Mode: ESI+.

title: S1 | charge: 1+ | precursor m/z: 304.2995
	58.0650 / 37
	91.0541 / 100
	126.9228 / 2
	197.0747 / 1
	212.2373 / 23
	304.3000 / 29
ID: Composition C21H38N+; not identified further. Likely class: Benzene and substituted derivatives. (p = 1.00). Eluted at 18.9 min. Energy setting: 50.
Fragment ions: 58.0650 C3H8N+ | 91.0541 C7H7+ | 212.2373 C14H30N+ loss of C7H8 | 304.3000 C21H38N+ (precursor)

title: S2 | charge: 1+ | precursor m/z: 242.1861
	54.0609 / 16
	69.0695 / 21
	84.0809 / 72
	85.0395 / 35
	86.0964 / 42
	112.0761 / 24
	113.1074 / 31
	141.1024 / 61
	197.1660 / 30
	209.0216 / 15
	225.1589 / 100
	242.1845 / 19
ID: C12H24N3O2+; most likely C12H23N3O2 as [M+H]+. No structure assigned. (p = 0.74). Eluted at 18.9 min. Energy setting: 50.
Candidates for C12H23N3O2 [M+H]+, with the chance of each: 3-(4-aminobutyl)-6-(2-methylpropyl)piperazine-2,5-dione, CC(C)CC1NC(=O)C(CCCCN)NC1=O 34% | 3-(4-aminobutyl)-6-[(2S)-butan-2-yl]piperazine-2,5-dione, CCC(C)C1NC(=O)C(CCCCN)NC1=O (in silico) 12% | other 54%
Fragment ions: 69.0695 C5H9+ loss of C7H15N3O2 | 84.0809 C5H10N+ loss of C7H14N2O2 | 85.0395 C3H5N2O+ loss of C9H19NO | 86.0964 C5H12N+ loss of C7H12N2O2 | 112.0761 C6H10NO+ loss of C6H14N2O | 113.1074 C6H13N2+ loss of C6H11NO2 | 141.1024 C7H13N2O+ loss of C5H11NO | 225.1589 C12H21N2O2+ loss of NH3 | 242.1845 C12H24N3O2+ (precursor)

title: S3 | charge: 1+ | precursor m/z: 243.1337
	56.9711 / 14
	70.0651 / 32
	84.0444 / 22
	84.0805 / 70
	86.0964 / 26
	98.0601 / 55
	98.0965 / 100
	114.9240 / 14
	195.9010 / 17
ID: Composition C11H19N2O4+; not identified further. (p = 0.99). Eluted at 18.9 min. Energy setting: 50.
Fragment ions: 70.0651 C4H8N+ loss of C7H11NO4 | 84.0444 C4H6NO+ loss of C7H13NO3 | 84.0805 C5H10N+ loss of C6H9NO4 | 86.0964 C5H12N+ loss of C6H7NO4 | 98.0601 C5H8NO+ loss of C6H11NO3 | 98.0965 C6H12N+ loss of C5H7NO4

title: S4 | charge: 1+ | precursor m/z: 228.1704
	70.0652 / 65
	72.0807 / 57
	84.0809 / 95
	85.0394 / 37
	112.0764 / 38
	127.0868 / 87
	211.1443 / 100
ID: Composition C11H22N3O2+; not identified further. (p = 0.97). Eluted at 18.9 min. Energy setting: 50.
Fragment ions: 70.0652 C4H8N+ loss of C7H14N2O2 | 72.0807 C4H10N+ loss of C7H12N2O2 | 84.0809 C5H10N+ loss of C6H12N2O2 | 85.0394 C3H5N2O+ loss of C8H17NO | 112.0764 C6H10NO+ loss of C5H12N2O | 127.0868 C6H11N2O+ loss of C5H11NO | 211.1443 C11H19N2O2+ loss of NH3

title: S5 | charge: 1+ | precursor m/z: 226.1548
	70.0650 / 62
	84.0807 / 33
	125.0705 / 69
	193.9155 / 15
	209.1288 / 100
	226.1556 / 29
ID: Composition C11H20N3O2+; not identified further. Likely class: Carboxylic acids and derivatives. (p = 0.99). Eluted at 18.9 min. Energy setting: 50.
Fragment ions: 70.0650 C4H8N+ loss of C7H12N2O2 | 84.0807 C5H10N+ loss of C6H10N2O2 | 125.0705 C6H9N2O+ loss of C5H11NO | 209.1288 C11H17N2O2+ loss of NH3 | 226.1556 C11H20N3O2+ (precursor)

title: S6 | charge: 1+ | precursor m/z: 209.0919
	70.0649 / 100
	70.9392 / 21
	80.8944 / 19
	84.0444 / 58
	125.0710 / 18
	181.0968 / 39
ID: Composition C10H13N2O3+; not identified further. (p = 1.00). Eluted at 18.9 min. Energy setting: 50.
Candidates, with the chance of each: 1,7-diazatricyclo[7.3.0.03,7]dodecane-2,6,8-trione, O=C1C2CCC(=O)N2C(=O)C2CCCN12 as [M+H]+ 21% | Cyclo(Pro-Glu), O=C(O)CCC1NC(=O)C2CCCN2C1=O as [M+H-H2O]+ 10% | PyroGlu-Pro, O=C1CCC(C(=O)N2CCCC2C(=O)O)N1 as [M+H-H2O]+ 6% | other 63%
Fragment ions: 70.0649 C4H8N+ loss of C6H5NO3 | 84.0444 C4H6NO+ loss of C6H7NO2 | 125.0710 C6H9N2O+ loss of C4H4O2 | 181.0968 C9H13N2O2+ loss of CO

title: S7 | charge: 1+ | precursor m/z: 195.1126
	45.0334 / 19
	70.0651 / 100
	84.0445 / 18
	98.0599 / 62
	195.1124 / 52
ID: Composition C10H15N2O2+; not identified further. (p = 1.00). Eluted at 18.9 min. Energy setting: 50.
Fragment ions: 45.0334 C2H5O+ loss of C8H10N2O | 70.0651 C4H8N+ loss of C6H7NO2 | 84.0445 C4H6NO+ loss of C6H9NO | 98.0599 C5H8NO+ loss of C5H7NO | 195.1124 C10H15N2O2+ (precursor)

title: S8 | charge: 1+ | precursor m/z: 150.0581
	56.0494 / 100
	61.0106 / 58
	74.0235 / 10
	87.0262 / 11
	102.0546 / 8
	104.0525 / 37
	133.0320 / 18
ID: Neutral formula C5H11NO2S ([M+H]+); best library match Methionine, SMILES CSCCC(N)C(=O)O. Class: Organic acids and derivatives / Carboxylic acids and derivatives. Eluted at 19.0 min. Energy setting: 50.
Fragment ions: 56.0494 C3H6N+ loss of C2H6O2S | 61.0106 C2H5S+ loss of C3H7NO2 | 74.0235 C2H4NO2+ loss of C3H8S | 87.0262 C4H7S+ loss of CH5NO2 | 102.0546 C4H8NO2+ loss of CH4S | 104.0525 C4H10NS+ loss of CH2O2 | 133.0320 C5H9O2S+ loss of NH3

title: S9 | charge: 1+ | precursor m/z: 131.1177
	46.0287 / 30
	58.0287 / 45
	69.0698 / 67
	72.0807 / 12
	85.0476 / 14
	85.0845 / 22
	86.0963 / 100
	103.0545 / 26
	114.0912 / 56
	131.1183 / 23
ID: C6H15N2O+; most likely C6H14N2O as [M+H]+. No structure assigned. Likely class: Carboxylic acids and derivatives. (p = 0.97). Eluted at 19.0 min. Energy setting: 50.
Candidates for C6H14N2O [M+H]+, with the chance of each: N-(5-aminopentyl)formamide, NCCCCCNC=O 45% | other 55%
Fragment ions: 46.0287 CH4NO+ loss of C5H11N | 58.0287 C2H4NO+ loss of C4H11N | 69.0698 C5H9+ loss of CH6N2O | 72.0807 C4H10N+ loss of C2H5NO | 86.0963 C5H12N+ loss of CH3NO | 114.0912 C6H12NO+ loss of NH3 | 131.1183 C6H15N2O+ (precursor)

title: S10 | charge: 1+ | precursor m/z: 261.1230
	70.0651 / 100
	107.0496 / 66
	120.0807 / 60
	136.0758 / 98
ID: cyclo(tyrosyl-prolyl), O=C1NC(Cc2ccc(O)cc2)C(=O)N2CCCC12 or a close isomer (C14H16N2O3, [M+H]+). (p = 0.95). Eluted at 19.0 min. Energy setting: 50.
Candidates for C14H16N2O3 [M+H]+, with the chance of each: cyclo(tyrosyl-prolyl), O=C1NC(Cc2ccc(O)cc2)C(=O)N2CCCC12 46% | other 54%
Fragment ions: 70.0651 C4H8N+ loss of C10H9NO3 | 107.0496 C7H7O+ loss of C7H10N2O2 | 120.0807 C8H10N+ loss of C6H7NO3 | 136.0758 C8H10NO+ loss of C6H7NO2

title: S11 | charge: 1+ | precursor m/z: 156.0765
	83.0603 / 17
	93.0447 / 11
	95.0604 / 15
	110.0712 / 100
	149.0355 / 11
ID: C6H10N3O2+; most likely C6H9N3O2 as [M+H]+. No structure assigned. Likely class: Carboxylic acids and derivatives. (p = 1.00). Eluted at 19.0 min. Energy setting: 50.
Candidates for C6H9N3O2 [M+H]+, with the chance of each: histidine, NC(Cc1c[nH]cn1)C(=O)O 34% | other 66%
Fragment ions: 83.0603 C4H7N2+ loss of C2H3NO2 | 93.0447 C5H5N2+ loss of CH5NO2 | 95.0604 C5H7N2+ loss of CH3NO2 | 110.0712 C5H8N3+ loss of CH2O2

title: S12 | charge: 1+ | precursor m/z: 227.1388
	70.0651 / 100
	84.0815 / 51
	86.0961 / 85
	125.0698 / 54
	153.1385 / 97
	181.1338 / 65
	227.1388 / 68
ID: C11H19N2O3+; most likely C11H18N2O3 as [M+H]+. No structure assigned. Likely class: Carboxylic acids and derivatives. (p = 0.86). Eluted at 19.0 min. Energy setting: 50.
Candidates for C11H18N2O3 [M+H]+, with the chance of each: CCC(C)C1NC(=O)C2C(O)CCN2C1=O 8% | CCC(C)C1NC(=O)C2CCC(O)N2C1=O 5% | cyclo(2-Hydroxy-Pro-Leu), CC(C)CC1NC(=O)C2(O)CCCN2C1=O 4% | Staphyloamide A, CCC(C)C1NC(=O)C2(O)CCCN2C1=O 4% | CC(C)CC1NC(=O)C2C(O)CCN2C1=O 3% | other 76%
Fragment ions: 70.0651 C4H8N+ loss of C7H11NO3 | 84.0815 C5H10N+ loss of C6H9NO3 | 86.0961 C5H12N+ loss of C6H7NO3 | 125.0698 C6H9N2O+ loss of C5H10O2 | 153.1385 C9H17N2+ loss of C2H2O3 | 181.1338 C10H17N2O+ loss of CH2O2 | 227.1388 C11H19N2O3+ (precursor)

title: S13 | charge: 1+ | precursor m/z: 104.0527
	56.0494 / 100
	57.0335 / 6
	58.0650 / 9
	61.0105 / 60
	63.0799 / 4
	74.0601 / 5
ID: Composition C4H10NS+; not identified further. May be an in-source fragment. (p = 1.00). Eluted at 19.0 min. Energy setting: 50.
Fragment ions: 56.0494 C3H6N+ loss of CH4S | 58.0650 C3H8N+ loss of CH2S | 61.0105 C2H5S+ loss of C2H5N

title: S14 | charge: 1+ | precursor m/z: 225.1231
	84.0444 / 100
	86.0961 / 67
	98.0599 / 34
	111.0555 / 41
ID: Composition C11H17N2O3+; not identified further. (p = 0.99). Eluted at 19.0 min. Energy setting: 50.
Fragment ions: 84.0444 C4H6NO+ loss of C7H11NO2 | 86.0961 C5H12N+ loss of C6H5NO3 | 98.0599 C5H8NO+ loss of C6H9NO2 | 111.0555 C5H7N2O+ loss of C6H10O2

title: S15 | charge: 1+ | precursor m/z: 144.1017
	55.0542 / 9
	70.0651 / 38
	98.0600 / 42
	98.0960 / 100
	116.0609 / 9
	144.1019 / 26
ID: Composition C7H14NO2+; not identified further. (p = 1.00). Eluted at 19.0 min. Energy setting: 50.
Fragment ions: 55.0542 C4H7+ loss of C3H7NO2 | 70.0651 C4H8N+ loss of C3H6O2 | 98.0600 C5H8NO+ loss of C2H6O | 98.0960 C6H12N+ loss of CH2O2 | 144.1019 C7H14NO2+ (precursor)

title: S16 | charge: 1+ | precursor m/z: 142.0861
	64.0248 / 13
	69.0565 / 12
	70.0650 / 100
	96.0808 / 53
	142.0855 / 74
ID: Composition C7H12NO2+; not identified further. (p = 0.99). Eluted at 19.0 min. Energy setting: 50.
Fragment ions: 70.0650 C4H8N+ loss of C3H4O2 | 96.0808 C6H10N+ loss of CH2O2 | 142.0855 C7H12NO2+ (precursor)

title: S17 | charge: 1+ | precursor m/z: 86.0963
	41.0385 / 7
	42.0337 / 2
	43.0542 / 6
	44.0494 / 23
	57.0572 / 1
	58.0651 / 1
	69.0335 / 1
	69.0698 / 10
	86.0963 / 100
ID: Composition C5H12N+; not identified further. (p = 1.00). Eluted at 19.0 min. Energy setting: 50.
Fragment ions: 41.0385 C3H5+ loss of C2H7N | 42.0337 C2H4N+ loss of C3H8 | 43.0542 C3H7+ loss of C2H5N | 44.0494 C2H6N+ loss of C3H6 | 58.0651 C3H8N+ loss of C2H4 | 69.0698 C5H9+ loss of NH3 | 86.0963 C5H12N+ (precursor)

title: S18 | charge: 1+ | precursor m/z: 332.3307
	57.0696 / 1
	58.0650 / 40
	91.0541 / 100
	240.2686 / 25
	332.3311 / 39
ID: Benzyl-dimethyl-tetradecylammonium, CCCCCCCCCCCCCC[N+](C)(C)Cc1ccccc1 or a close isomer (C23H42N, [M]+). Likely class: Benzene and substituted derivatives. (p = 0.97). Eluted at 19.0 min. Energy setting: 50.
Candidates for C23H42N [M]+, with the chance of each: Benzyl-dimethyl-tetradecylammonium, CCCCCCCCCCCCCC[N+](C)(C)Cc1ccccc1 97% | other 3%
Fragment ions: 58.0650 C3H8N+ | 91.0541 C7H7+ | 240.2686 C16H34N+ loss of C7H8 | 332.3311 C23H42N+ (precursor)

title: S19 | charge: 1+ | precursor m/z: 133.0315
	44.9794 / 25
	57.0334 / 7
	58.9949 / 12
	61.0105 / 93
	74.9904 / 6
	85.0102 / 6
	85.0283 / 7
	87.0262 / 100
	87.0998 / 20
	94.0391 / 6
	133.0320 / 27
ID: Composition C5H9O2S+; not identified further. (p = 1.00). Eluted at 19.0 min. Energy setting: 50.
Fragment ions: 44.9794 CHS+ loss of C4H8O2 | 57.0334 C3H5O+ loss of C2H4OS | 58.9949 C2H3S+ loss of C3H6O2 | 61.0105 C2H5S+ loss of C3H4O2 | 74.9904 C2H3OS+ loss of C3H6O | 85.0102 C4H5S+ loss of CH4O2 | 85.0283 C4H5O2+ loss of CH4S | 87.0262 C4H7S+ loss of CH2O2 | 133.0320 C5H9O2S+ (precursor)

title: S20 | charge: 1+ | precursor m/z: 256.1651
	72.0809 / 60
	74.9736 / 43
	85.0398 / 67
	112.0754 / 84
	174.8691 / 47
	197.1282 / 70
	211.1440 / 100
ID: Best ion formula, uncertain: C12H22N3O3+. (p = 0.68). Eluted at 19.0 min. Energy setting: 50.
Fragment ions: 72.0809 C4H10N+ loss of C8H12N2O3 | 85.0398 C3H5N2O+ loss of C9H17NO2 | 112.0754 C6H10NO+ loss of C6H12N2O2 | 197.1282 C10H17N2O2+ loss of C2H5NO | 211.1440 C11H19N2O2+ loss of CH3NO

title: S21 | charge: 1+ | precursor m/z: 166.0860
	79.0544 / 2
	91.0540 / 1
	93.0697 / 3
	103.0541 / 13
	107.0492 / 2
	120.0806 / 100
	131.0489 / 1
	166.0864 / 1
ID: Level 2: Phenylalanine | C9H11NO2 | [M+H]+ | NC(Cc1ccccc1)C(=O)O. (Organic acids and derivatives / Carboxylic acids and derivatives). Eluted at 19.0 min. Energy setting: 50.
Fragment ions: 79.0544 C6H7+ loss of C3H5NO2 | 91.0540 C7H7+ loss of C2H5NO2 | 93.0697 C7H9+ loss of C2H3NO2 | 103.0541 C8H7+ loss of CH5NO2 | 107.0492 C7H7O+ loss of C2H5NO | 120.0806 C8H10N+ loss of CH2O2 | 131.0489 C9H7O+ loss of H2O + NH3 | 166.0864 C9H12NO2+ (precursor)

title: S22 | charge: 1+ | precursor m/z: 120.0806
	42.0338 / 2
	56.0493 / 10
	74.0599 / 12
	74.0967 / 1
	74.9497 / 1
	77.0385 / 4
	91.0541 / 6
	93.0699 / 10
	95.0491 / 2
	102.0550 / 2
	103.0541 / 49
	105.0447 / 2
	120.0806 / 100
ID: Composition C8H10N+; not identified further. May be an in-source fragment. (p = 1.00). Eluted at 19.0 min. Energy setting: 50.
Fragment ions: 42.0338 C2H4N+ loss of C6H6 | 56.0493 C3H6N+ loss of C5H4 | 77.0385 C6H5+ loss of C2H5N | 91.0541 C7H7+ loss of CH3N | 93.0699 C7H9+ loss of HCN | 103.0541 C8H7+ loss of NH3 | 120.0806 C8H10N+ (precursor)

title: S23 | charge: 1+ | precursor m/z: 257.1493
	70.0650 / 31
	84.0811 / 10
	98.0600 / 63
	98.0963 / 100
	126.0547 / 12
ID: C12H21N2O4+; most likely C12H20N2O4 as [M+H]+. No structure assigned. Likely class: Carboxylic acids and derivatives. (p = 0.76). Eluted at 19.0 min. Energy setting: 50.
Candidates for C12H20N2O4 [M+H]+, with the chance of each: CCC(C)C(NC(=O)CN1CCCC1=O)C(=O)O 10% | CC(C)CC(NC(=O)C1CCCN1C=O)C(=O)O (in silico) 6% | CCC(C)C(NC(=O)C1CCCN1C=O)C(=O)O (in silico) 5% | CC(C)CC(NC(=O)CN1CCCC1=O)C(=O)O 3% | other 76%
Fragment ions: 70.0650 C4H8N+ loss of C8H13NO4 | 84.0811 C5H10N+ loss of C7H11NO4 | 98.0600 C5H8NO+ loss of C7H13NO3 | 98.0963 C6H12N+ loss of C6H9NO4 | 126.0547 C6H8NO2+ loss of C6H13NO2

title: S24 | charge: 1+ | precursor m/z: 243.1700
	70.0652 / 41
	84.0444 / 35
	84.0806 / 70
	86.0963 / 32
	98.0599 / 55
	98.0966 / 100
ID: Composition C12H23N2O3+; not identified further. (p = 0.96). Eluted at 19.0 min. Energy setting: 50.
Fragment ions: 70.0652 C4H8N+ loss of C8H15NO3 | 84.0444 C4H6NO+ loss of C8H17NO2 | 84.0806 C5H10N+ loss of C7H13NO3 | 86.0963 C5H12N+ loss of C7H11NO3 | 98.0599 C5H8NO+ loss of C7H15NO2 | 98.0966 C6H12N+ loss of C6H11NO3

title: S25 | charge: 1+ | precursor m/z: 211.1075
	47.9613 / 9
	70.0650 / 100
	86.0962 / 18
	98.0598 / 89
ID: Composition C10H15N2O3+; not identified further. (p = 0.99). Eluted at 19.0 min. Energy setting: 50.
Candidates for C10H14N2O3 [M+H]+, with the chance of each: Cyclic-Pro-hyp, O=C1C2CC(O)CN2C(=O)C2CCCN12 11% | other 89%
Fragment ions: 70.0650 C4H8N+ loss of C6H7NO3 | 86.0962 C5H12N+ loss of C5H3NO3 | 98.0598 C5H8NO+ loss of C5H7NO2

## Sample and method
Source: Escherichia coli
MS platform: Thermo Orbitrap Exploris 240
Dose: 4x MIC
Time: 2 h
Material: culture supernatant
Strain: clinical isolate
Sample: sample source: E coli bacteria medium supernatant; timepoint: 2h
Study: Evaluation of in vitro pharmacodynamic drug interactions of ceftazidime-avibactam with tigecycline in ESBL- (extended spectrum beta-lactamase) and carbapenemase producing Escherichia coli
